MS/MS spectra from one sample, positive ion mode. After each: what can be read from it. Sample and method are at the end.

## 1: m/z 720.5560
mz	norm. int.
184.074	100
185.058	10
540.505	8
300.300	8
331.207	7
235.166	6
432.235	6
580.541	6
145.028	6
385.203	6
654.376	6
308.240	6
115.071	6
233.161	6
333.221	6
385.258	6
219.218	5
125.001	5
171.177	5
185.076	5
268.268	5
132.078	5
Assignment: PC 31:0, C39H78NO8P, [M+H]+; phosphatidylcholine by its class-specific fragments. Only the total of carbons and double bonds is known. tR 6.8 min.
Peaks: 125.001: C2H6O4P+; 145.028: C9H5O2+; 308.240: C15H34NO5+; 331.207: C24H27O+

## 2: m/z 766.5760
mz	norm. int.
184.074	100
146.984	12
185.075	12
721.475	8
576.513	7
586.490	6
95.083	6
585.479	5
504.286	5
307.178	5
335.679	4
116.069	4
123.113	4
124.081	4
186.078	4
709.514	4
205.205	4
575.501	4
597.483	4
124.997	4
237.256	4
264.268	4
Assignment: Ion formula C44H81NO7P+; adduct and structure open. Class: Glycerophospholipids. tR 6.5 min.
Peaks: 116.069: C5H10NO2+; 146.984: C4H4O4P+; 576.513: C33H71NO4P+; 586.490: C34H69NO4P+; 709.514: C41H74O7P+ loss of C3H7N

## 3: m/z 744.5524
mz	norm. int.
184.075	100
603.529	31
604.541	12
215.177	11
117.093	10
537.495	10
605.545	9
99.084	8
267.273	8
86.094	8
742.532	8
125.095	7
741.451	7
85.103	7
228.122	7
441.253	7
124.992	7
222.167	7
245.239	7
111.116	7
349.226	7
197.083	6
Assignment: Ion formula C41H79NO8P+; adduct and structure open. Class: Glycerophospholipids. tR 6.9 min.
Peaks: 85.103: C6H13+; 111.116: C8H15+; 125.095: C8H13O+; 228.122: C11H18NO4+; 604.541: C35H75NO4P+

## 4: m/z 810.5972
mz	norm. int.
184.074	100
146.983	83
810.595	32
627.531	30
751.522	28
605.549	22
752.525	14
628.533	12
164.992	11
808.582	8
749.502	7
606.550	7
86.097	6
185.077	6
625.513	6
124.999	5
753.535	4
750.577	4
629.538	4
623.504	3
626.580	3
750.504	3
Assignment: Ion formula C44H86NNaO8P+; adduct and structure open. Class: Glycerophospholipids. tR 6.2 min.
Peaks: 86.097: C5H12N+; 164.992: C2H7NaO5P+; 750.577: C42H82NNaO6P+ loss of C2H4O2; 751.522: C41H77NaO8P+ loss of C3H9N; 752.525: C40H76NNaO8P+ loss of C4H10; 753.535: C41H79NaO8P+ loss of C3H7N; 810.595: C44H86NNaO8P+ (precursor)

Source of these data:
Sample origin: Mus musculus
Instrument: impact
Sample metadata: genotype: ApoE knockout; material: feces
Title: ApoE-Knockout Mice Hypoxia Antibiotics
Tags: Fecal, Mouse, Hypoxia
MassIVE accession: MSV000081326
